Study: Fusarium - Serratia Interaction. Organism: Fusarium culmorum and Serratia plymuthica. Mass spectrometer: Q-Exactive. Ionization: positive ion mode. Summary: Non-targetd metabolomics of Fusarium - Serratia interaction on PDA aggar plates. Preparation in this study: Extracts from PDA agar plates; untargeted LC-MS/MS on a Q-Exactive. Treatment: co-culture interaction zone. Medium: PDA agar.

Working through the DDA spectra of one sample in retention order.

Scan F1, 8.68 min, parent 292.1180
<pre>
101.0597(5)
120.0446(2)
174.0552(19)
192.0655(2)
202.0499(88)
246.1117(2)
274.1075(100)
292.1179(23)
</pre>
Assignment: Ion C15H18NO5+, likely [M+H]+ of C15H17NO5; structure open.
Peak formulas, by exact mass: 292.1179 = precursor; 274.1075 = C15H16NO4+ (loss of H2O); 202.0499 = C11H8NO3+ (loss of C4H10O2); 174.0552 = C10H8NO2+; 101.0597 = C5H9O2+

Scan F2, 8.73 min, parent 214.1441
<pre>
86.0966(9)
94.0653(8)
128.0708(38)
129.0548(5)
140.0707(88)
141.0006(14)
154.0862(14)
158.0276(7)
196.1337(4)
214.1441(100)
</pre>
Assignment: Composition C11H20NO3+; not identified further.
Peak formulas, by exact mass: 214.1441 = precursor; 196.1337 = C11H18NO2+ (loss of H2O); 154.0862 = C8H12NO2+ (loss of C3H8O); 140.0707 = C7H10NO2+ (loss of C4H10O); 129.0548 = C6H9O3+ (loss of C5H11N); 128.0708 = C6H10NO2+ (loss of C5H10O); 94.0653 = C6H8N+; 86.0966 = C5H12N+

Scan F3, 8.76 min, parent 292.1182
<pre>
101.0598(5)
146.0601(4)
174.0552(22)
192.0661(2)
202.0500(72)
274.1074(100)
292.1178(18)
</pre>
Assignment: Ion C15H18NO5+, likely [M+H]+ of C15H17NO5; structure open.
Peak formulas, by exact mass: 292.1178 = precursor; 274.1074 = C15H16NO4+ (loss of H2O); 202.0500 = C11H8NO3+ (loss of C4H10O2); 174.0552 = C10H8NO2+; 146.0601 = C9H8NO+; 101.0598 = C5H9O2+

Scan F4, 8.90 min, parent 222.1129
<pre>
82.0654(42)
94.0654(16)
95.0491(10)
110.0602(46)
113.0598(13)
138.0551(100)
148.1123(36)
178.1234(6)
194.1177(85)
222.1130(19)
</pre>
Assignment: Ion C12H16NO3+, likely [M+H]+ of C12H15NO3; structure open.
Peak formulas, by exact mass: 222.1130 = precursor; 194.1177 = C11H16NO2+ (loss of CO); 178.1234 = C11H16NO+ (loss of CO2); 148.1123 = C10H14N+ (loss of C2H2O3); 138.0551 = C7H8NO2+ (loss of C5H8O); 113.0598 = C6H9O2+; 110.0602 = C6H8NO+; 95.0491 = C6H7O+; 94.0654 = C6H8N+; 82.0654 = C5H8N+
Ranked candidates for C12H15NO3 [M+H]+: 0.29 CCC(C)C1C(=O)OCc2ccc(C=O)n21; 0.03 Cc1ccc(C=O)n1C1C(=O)OC(C)C1C (in silico); 0.68 none of these

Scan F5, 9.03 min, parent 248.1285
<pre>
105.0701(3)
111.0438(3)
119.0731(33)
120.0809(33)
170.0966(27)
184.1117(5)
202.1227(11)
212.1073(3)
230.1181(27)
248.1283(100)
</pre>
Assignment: Composition C14H18NO3+; not identified further.
Peak formulas, by exact mass: 248.1283 = precursor; 230.1181 = C14H16NO2+ (loss of H2O); 212.1073 = C14H14NO+ (loss of 2 H2O); 202.1227 = C13H16NO+ (loss of CH2O2); 184.1117 = C13H14N+ (loss of CH2O2 + H2O); 170.0966 = C12H12N+ (loss of C2H6O3); 120.0809 = C8H10N+; 119.0731 = C8H9N+•; 111.0438 = C6H7O2+; 105.0701 = C8H9+

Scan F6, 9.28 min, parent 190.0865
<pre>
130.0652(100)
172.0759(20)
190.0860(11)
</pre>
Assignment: Ion C11H12NO2+, likely [M+H]+ of C11H11NO2; structure open. Likely class: Indoles and derivatives.
Peak formulas, by exact mass: 190.0860 = precursor; 172.0759 = C11H10NO+ (loss of H2O); 130.0652 = C9H8N+ (loss of C2H4O2)
Ranked candidates for C11H11NO2 [M+H]+: 0.28 Indole-3-propionic acid, O=C(O)CCc1c[nH]c2ccccc12; 0.72 none of these

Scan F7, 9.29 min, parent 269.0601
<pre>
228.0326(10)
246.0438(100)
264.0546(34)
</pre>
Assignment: Not annotated.

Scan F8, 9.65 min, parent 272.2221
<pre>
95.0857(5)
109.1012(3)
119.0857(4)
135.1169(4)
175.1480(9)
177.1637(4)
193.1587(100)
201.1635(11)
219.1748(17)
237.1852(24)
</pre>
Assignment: Ion C15H30NO3+, likely [M+NH4]+ of C15H26O3; structure open.
Peak formulas, by exact mass: 237.1852 = C15H25O2+ (loss of H2O + NH3); 219.1748 = C15H23O+ (loss of 2 H2O + NH3); 201.1635 = C15H21+ (loss of H9NO3); 193.1587 = C13H21O+ (loss of C2H9NO2); 175.1480 = C13H19+ (loss of C2H11NO3); 95.0857 = C7H11+

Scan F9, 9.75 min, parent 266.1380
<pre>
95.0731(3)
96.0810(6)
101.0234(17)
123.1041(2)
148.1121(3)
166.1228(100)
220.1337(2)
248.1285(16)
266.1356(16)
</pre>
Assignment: Composition C14H20NO4+; not identified further.
Peak formulas, by exact mass: 248.1285 = C14H18NO3+ (loss of H2O); 166.1228 = C10H16NO+; 101.0234 = C4H5O3+; 96.0810 = C6H10N+

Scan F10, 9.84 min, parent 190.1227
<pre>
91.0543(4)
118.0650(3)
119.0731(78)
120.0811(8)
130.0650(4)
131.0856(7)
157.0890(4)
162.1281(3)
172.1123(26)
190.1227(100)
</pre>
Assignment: Composition C12H16NO+; not identified further.
Peak formulas, by exact mass: 190.1227 = precursor; 172.1123 = C12H14N+ (loss of H2O); 162.1281 = C11H16N+ (loss of CO); 131.0856 = C10H11+ (loss of C2H5NO); 130.0650 = C9H8N+ (loss of C3H8O); 120.0811 = C8H10N+ (loss of C4H6O); 119.0731 = C8H9N+•; 91.0543 = C7H7+ (loss of C5H9NO)
Ranked candidates for C12H17NO2 [M+H-H2O]+: 0.16 CC(=O)C(C)NCC(O)c1ccccc1 (in silico); 0.84 none of these

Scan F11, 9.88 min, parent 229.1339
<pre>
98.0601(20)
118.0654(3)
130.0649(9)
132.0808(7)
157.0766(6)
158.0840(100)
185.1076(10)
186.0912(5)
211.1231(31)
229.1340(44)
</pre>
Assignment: Ion C14H17N2O+, likely [M+H]+ of C14H16N2O; structure open. Likely class: Indoles and derivatives.
Peak formulas, by exact mass: 229.1340 = precursor; 211.1231 = C14H15N2+ (loss of H2O); 186.0912 = C12H12NO+ (loss of C2H5N); 185.1076 = C12H13N2+ (loss of C2H4O); 158.0840 = C10H10N2+•; 157.0766 = C10H9N2+ (loss of C4H8O); 132.0808 = C9H10N+ (loss of C5H7NO); 130.0649 = C9H8N+ (loss of C5H9NO); 98.0601 = C5H8NO+

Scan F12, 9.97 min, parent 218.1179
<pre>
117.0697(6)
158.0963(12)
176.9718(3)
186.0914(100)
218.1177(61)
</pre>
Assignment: Ion C13H16NO2+, likely [M+H]+ of C13H15NO2; structure open.
Peak formulas, by exact mass: 218.1177 = precursor; 186.0914 = C12H12NO+ (loss of CH4O); 158.0963 = C11H12N+ (loss of C2H4O2); 117.0697 = C9H9+

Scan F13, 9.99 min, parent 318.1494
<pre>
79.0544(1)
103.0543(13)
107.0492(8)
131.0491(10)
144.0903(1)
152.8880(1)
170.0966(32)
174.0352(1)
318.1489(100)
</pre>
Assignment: Composition C21H20NO2+; not identified further. Likely class: Phenylpropanoic acids.
Peak formulas, by exact mass: 318.1489 = precursor; 170.0966 = C12H12N+; 131.0491 = C9H7O+; 107.0492 = C7H7O+; 103.0543 = C8H7+

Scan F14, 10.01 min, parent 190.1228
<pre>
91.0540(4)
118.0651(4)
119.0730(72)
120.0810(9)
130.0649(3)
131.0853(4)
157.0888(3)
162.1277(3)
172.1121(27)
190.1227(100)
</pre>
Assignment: Composition C12H16NO+; not identified further.
Peak formulas, by exact mass: 190.1227 = precursor; 172.1121 = C12H14N+ (loss of H2O); 162.1277 = C11H16N+ (loss of CO); 131.0853 = C10H11+ (loss of C2H5NO); 130.0649 = C9H8N+ (loss of C3H8O); 120.0810 = C8H10N+ (loss of C4H6O); 119.0730 = C8H9N+•; 118.0651 = C8H8N+ (loss of C4H8O); 91.0540 = C7H7+ (loss of C5H9NO)
Ranked candidates for C12H17NO2 [M+H-H2O]+: 0.16 CC(=O)C(C)NCC(O)c1ccccc1 (in silico); 0.84 none of these

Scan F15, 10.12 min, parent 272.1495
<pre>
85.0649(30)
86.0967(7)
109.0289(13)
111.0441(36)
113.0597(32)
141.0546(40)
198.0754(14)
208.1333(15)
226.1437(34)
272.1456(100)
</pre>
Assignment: Unknown.

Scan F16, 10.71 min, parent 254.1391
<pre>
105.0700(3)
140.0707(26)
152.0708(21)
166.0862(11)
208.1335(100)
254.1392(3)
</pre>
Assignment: Ion C13H20NO4+, likely [M+H]+ of C13H19NO4; structure open. Likely class: Carboxylic acids and derivatives.
Peak formulas, by exact mass: 254.1392 = precursor; 208.1335 = C12H18NO2+ (loss of CH2O2); 166.0862 = C9H12NO2+ (loss of C4H8O2); 152.0708 = C8H10NO2+; 140.0707 = C7H10NO2+
Ranked candidates for C13H19NO4 [M+H]+: 0.10 CC(C)CC(C(=O)O)N1C(=O)C=C(C(C)C)C1=O; 0.90 none of these

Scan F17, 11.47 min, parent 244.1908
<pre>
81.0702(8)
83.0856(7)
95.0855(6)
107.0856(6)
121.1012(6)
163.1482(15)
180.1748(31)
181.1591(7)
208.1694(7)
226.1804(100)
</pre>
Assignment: Ion C13H26NO3+, likely [M+H]+ of C13H25NO3; structure open. Likely class: Fatty Acyls.
Peak formulas, by exact mass: 226.1804 = C13H24NO2+ (loss of H2O); 208.1694 = C13H22NO+ (loss of 2 H2O); 181.1591 = C12H21O+ (loss of CH5NO2); 180.1748 = C12H22N+ (loss of CH2O2 + H2O); 163.1482 = C12H19+ (loss of CH7NO3); 121.1012 = C9H13+; 107.0856 = C8H11+; 95.0855 = C7H11+; 83.0856 = C6H11+; 81.0702 = C6H9+
Ranked candidates for C13H25NO3 [M+H]+: 0.21 13-amino-13-oxotridecanoic acid, NC(=O)CCCCCCCCCCCC(=O)O (in silico); 0.79 none of these

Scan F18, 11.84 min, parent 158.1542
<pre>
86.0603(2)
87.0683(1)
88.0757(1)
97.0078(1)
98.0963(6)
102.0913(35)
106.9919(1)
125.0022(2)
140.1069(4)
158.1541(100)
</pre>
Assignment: Ion C9H20NO+, likely [M+H]+ of C9H19NO; structure open.
Peak formulas, by exact mass: 158.1541 = precursor; 102.0913 = C5H12NO+ (loss of C4H8); 98.0963 = C6H12N+ (loss of C3H8O); 86.0603 = C4H8NO+ (loss of C5H12)
Ranked candidates for C9H19NO [M+H]+: 0.24 N,N-dimethylheptanamide, CCCCCCC(=O)N(C)C; 0.76 none of these

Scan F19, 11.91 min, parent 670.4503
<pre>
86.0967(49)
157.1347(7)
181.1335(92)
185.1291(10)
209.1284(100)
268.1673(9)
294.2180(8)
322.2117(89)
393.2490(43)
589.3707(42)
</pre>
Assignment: No annotation.

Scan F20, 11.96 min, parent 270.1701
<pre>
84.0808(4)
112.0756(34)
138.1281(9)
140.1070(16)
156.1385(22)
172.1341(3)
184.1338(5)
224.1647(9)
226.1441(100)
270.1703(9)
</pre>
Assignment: Ion C14H24NO4+, likely [M+H]+ of C14H23NO4; structure open.
Peak formulas, by exact mass: 270.1703 = precursor; 226.1441 = C12H20NO3+ (loss of C2H4O); 224.1647 = C13H22NO2+ (loss of CH2O2); 184.1338 = C10H18NO2+ (loss of C4H6O2); 156.1385 = C9H18NO+; 140.1070 = C8H14NO+; 138.1281 = C9H16N+; 112.0756 = C6H10NO+; 84.0808 = C5H10N+

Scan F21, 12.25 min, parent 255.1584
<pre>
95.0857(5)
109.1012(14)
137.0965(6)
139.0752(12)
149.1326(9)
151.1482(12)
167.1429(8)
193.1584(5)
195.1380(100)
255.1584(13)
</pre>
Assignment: Composition C14H23O4+; not identified further.
Peak formulas, by exact mass: 255.1584 = precursor; 195.1380 = C12H19O2+ (loss of C2H4O2); 193.1584 = C13H21O+ (loss of CH2O3); 167.1429 = C11H19O+ (loss of C3H4O3); 151.1482 = C11H19+; 149.1326 = C11H17+; 139.0752 = C8H11O2+; 137.0965 = C9H13O+; 109.1012 = C8H13+; 95.0857 = C7H11+

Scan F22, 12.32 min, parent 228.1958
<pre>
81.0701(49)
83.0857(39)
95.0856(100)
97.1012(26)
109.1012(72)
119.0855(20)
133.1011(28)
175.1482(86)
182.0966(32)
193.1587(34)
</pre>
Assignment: Composition C13H26NO2+; not identified further. Likely class: Fatty Acyls.
Peak formulas, by exact mass: 193.1587 = C13H21O+ (loss of H2O + NH3); 175.1482 = C13H19+ (loss of 2 H2O + NH3); 133.1011 = C10H13+ (loss of C3H13NO2); 119.0855 = C9H11+; 109.1012 = C8H13+; 97.1012 = C7H13+; 95.0856 = C7H11+; 83.0857 = C6H11+; 81.0701 = C6H9+

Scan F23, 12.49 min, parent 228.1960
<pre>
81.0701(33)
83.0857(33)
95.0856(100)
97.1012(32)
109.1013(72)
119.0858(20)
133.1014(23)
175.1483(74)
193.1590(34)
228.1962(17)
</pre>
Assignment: Composition C13H26NO2+; not identified further. Likely class: Fatty Acyls.
Peak formulas, by exact mass: 228.1962 = precursor; 193.1590 = C13H21O+ (loss of H2O + NH3); 175.1483 = C13H19+ (loss of 2 H2O + NH3); 133.1014 = C10H13+ (loss of C3H13NO2); 119.0858 = C9H11+; 109.1013 = C8H13+; 97.1012 = C7H13+; 95.0856 = C7H11+; 83.0857 = C6H11+; 81.0701 = C6H9+

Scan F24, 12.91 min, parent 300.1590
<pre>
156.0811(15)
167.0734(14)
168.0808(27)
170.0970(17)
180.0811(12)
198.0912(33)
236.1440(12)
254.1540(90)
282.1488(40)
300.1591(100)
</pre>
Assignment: Ion C18H22NO3+, likely [M+H]+ of C18H21NO3; structure open. Likely class: Carboxylic acids and derivatives.
Peak formulas, by exact mass: 300.1591 = precursor; 282.1488 = C18H20NO2+ (loss of H2O); 254.1540 = C17H20NO+ (loss of CH2O2); 236.1440 = C17H18N+ (loss of CH2O2 + H2O); 198.0912 = C13H12NO+; 180.0811 = C13H10N+; 170.0970 = C12H12N+; 168.0808 = C12H10N+; 167.0734 = C12H9N+•; 156.0811 = C11H10N+

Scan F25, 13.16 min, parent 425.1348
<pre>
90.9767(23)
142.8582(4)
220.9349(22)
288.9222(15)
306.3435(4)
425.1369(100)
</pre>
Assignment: Unassigned.

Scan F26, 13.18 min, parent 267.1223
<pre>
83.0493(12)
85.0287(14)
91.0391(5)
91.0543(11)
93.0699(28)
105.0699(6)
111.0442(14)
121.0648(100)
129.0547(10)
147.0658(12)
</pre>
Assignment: Composition C14H19O5+; not identified further.
Peak formulas, by exact mass: 147.0658 = C6H11O4+; 129.0547 = C6H9O3+; 121.0648 = C8H9O+; 111.0442 = C6H7O2+; 105.0699 = C8H9+; 93.0699 = C7H9+; 91.0543 = C7H7+; 91.0391 = C3H7O3+; 85.0287 = C4H5O2+; 83.0493 = C5H7O+
Ranked candidates for C14H20O6 [M+H-H2O]+: 0.06 Cc1ccc(C2OC(CO)C(O)C(C(O)CO)O2)cc1; 0.06 Cc1ccc(C2OCC(O)C(C(O)C(O)CO)O2)cc1; 0.88 none of these

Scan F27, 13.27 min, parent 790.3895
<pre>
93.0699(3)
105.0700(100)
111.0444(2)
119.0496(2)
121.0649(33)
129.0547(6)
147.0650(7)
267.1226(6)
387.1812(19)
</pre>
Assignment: Unknown.

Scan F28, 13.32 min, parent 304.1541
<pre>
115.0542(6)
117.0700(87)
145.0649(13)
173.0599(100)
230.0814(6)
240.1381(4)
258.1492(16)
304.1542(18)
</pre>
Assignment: Ion C17H22NO4+, likely [M+H]+ of C17H21NO4; structure open. Likely class: Carboxylic acids and derivatives.
Peak formulas, by exact mass: 304.1542 = precursor; 258.1492 = C16H20NO2+ (loss of CH2O2); 230.0814 = C13H12NO3+ (loss of C4H10O); 173.0599 = C11H9O2+; 145.0649 = C10H9O+; 117.0700 = C9H9+; 115.0542 = C9H7+

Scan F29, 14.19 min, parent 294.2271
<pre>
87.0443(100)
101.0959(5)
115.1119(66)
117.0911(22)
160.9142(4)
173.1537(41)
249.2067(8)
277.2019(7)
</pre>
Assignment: Ion C14H32NO5+, likely [M+NH4]+ of C14H28O5; structure open.
Peak formulas, by exact mass: 277.2019 = C14H29O5+ (loss of NH3); 249.2067 = C13H29O4+ (loss of CH3NO); 173.1537 = C10H21O2+; 117.0911 = C6H13O2+; 115.1119 = C7H15O+; 101.0959 = C6H13O+; 87.0443 = C4H7O2+
Ranked candidates for C14H28O5 [M+NH4]+: 0.09 2-[2-(2-butoxypropoxy)propoxy]propyl formate, CCCCOC(C)COC(C)COC(C)COC=O; 0.07 CCCCOCC(C)OCC(C)OCC(C)OC=O (in silico); 0.03 CCCCOCCCOCCCOCCCOC=O (in silico); 0.03 2-[2-(2-butan-2-yloxypropoxy)propoxy]propyl formate, CCC(C)OC(C)COC(C)COC(C)COC=O; 0.78 none of these

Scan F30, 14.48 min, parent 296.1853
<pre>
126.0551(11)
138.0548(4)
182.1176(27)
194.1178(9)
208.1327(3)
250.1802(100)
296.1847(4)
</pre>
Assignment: Ion C16H26NO4+, likely [M+H]+ of C16H25NO4; structure open. Likely class: Carboxylic acids and derivatives.
Peak formulas, by exact mass: 296.1847 = precursor; 250.1802 = C15H24NO2+ (loss of CH2O2); 194.1178 = C11H16NO2+; 182.1176 = C10H16NO2+; 138.0548 = C7H8NO2+; 126.0551 = C6H8NO2+

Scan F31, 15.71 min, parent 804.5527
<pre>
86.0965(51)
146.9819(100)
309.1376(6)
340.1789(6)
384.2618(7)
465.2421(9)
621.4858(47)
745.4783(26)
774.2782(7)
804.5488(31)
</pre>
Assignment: Ion C44H80NNaO8P+, likely [M+Na]+ of C44H80NO8P; structure open. Likely class: Glycerophospholipids.
Peak formulas, by exact mass: 804.5488 = precursor; 745.4783 = C41H71NaO8P+ (loss of C3H9N); 465.2421 = C25H38O6P+; 146.9819 = C2H5NaO4P+; 86.0965 = C5H12N+

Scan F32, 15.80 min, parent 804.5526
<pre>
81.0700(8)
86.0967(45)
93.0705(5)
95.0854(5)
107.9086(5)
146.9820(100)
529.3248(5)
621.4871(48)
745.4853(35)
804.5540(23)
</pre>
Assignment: Ion C44H80NNaO8P+, likely [M+Na]+ of C44H80NO8P; structure open. Likely class: Glycerophospholipids.
Peak formulas, by exact mass: 804.5540 = precursor; 529.3248 = C26H51NaO7P+; 146.9820 = C2H5NaO4P+; 95.0854 = C7H11+; 93.0705 = C7H9+; 86.0967 = C5H12N+; 81.0700 = C6H9+

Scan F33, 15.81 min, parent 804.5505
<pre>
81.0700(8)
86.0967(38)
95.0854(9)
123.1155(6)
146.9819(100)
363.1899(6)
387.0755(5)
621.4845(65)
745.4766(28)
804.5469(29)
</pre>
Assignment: Ion C44H80NNaO8P+, likely [M+Na]+ of C44H80NO8P; structure open. Likely class: Glycerophospholipids.
Peak formulas, by exact mass: 804.5469 = precursor; 745.4766 = C41H71NaO8P+ (loss of C3H9N); 363.1899 = C15H33NaO6P+; 146.9819 = C2H5NaO4P+; 95.0854 = C7H11+; 86.0967 = C5H12N+; 81.0700 = C6H9+

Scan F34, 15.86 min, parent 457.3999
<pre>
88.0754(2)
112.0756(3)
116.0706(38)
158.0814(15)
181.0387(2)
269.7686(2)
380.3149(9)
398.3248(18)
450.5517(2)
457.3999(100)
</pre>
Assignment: Composition C26H53N2O4+; not identified further.
Peak formulas, by exact mass: 457.3999 = precursor; 398.3248 = C23H44NO4+ (loss of C3H9N); 380.3149 = C23H42NO3+ (loss of C3H11NO); 158.0814 = C7H12NO3+; 116.0706 = C5H10NO2+; 112.0756 = C6H10NO+; 88.0754 = C4H10NO+

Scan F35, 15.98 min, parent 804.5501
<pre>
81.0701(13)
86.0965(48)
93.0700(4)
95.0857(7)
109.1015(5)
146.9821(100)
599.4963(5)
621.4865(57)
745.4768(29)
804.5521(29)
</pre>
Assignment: Ion C44H80NNaO8P+, likely [M+Na]+ of C44H80NO8P; structure open. Likely class: Glycerophospholipids.
Peak formulas, by exact mass: 804.5521 = precursor; 745.4768 = C41H71NaO8P+ (loss of C3H9N); 146.9821 = C2H5NaO4P+; 109.1015 = C8H13+; 95.0857 = C7H11+; 93.0700 = C7H9+; 86.0965 = C5H12N+; 81.0701 = C6H9+

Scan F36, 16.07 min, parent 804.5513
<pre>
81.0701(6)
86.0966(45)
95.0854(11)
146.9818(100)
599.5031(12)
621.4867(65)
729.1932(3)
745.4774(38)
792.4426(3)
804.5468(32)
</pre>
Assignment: Ion C44H80NNaO8P+, likely [M+Na]+ of C44H80NO8P; structure open. Likely class: Glycerophospholipids.
Peak formulas, by exact mass: 804.5468 = precursor; 745.4774 = C41H71NaO8P+ (loss of C3H9N); 146.9818 = C2H5NaO4P+; 95.0854 = C7H11+; 86.0966 = C5H12N+; 81.0701 = C6H9+

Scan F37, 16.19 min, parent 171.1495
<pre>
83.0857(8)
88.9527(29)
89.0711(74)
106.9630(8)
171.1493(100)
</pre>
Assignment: Ion C9H19N2O+, likely [M+H]+ of C9H18N2O; structure open.
Peak formulas, by exact mass: 171.1493 = precursor; 89.0711 = C3H9N2O+ (loss of C6H10); 83.0857 = C6H11+ (loss of C3H8N2O)
Ranked candidates for C9H18N2O [M+H]+: 0.08 2-amino-N-cyclohexylpropanamide, CC(N)C(=O)NC1CCCCC1; 0.04 2-(methylamino)-N-(1-methylcyclopentyl)acetamide, CNCC(=O)NC1(C)CCCC1; 0.04 1-Cyclohexyl-3-ethylurea, CCNC(=O)NC1CCCCC1; 0.84 none of these

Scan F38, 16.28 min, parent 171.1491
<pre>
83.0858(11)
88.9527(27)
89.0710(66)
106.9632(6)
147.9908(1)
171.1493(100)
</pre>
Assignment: Ion C9H19N2O+, likely [M+H]+ of C9H18N2O; structure open.
Peak formulas, by exact mass: 171.1493 = precursor; 89.0710 = C3H9N2O+ (loss of C6H10); 83.0858 = C6H11+ (loss of C3H8N2O)
Ranked candidates for C9H18N2O [M+H]+: 0.08 2-amino-N-cyclohexylpropanamide, CC(N)C(=O)NC1CCCCC1; 0.04 2-(methylamino)-N-(1-methylcyclopentyl)acetamide, CNCC(=O)NC1(C)CCCC1; 0.04 1-Cyclohexyl-3-ethylurea, CCNC(=O)NC1CCCCC1; 0.84 none of these
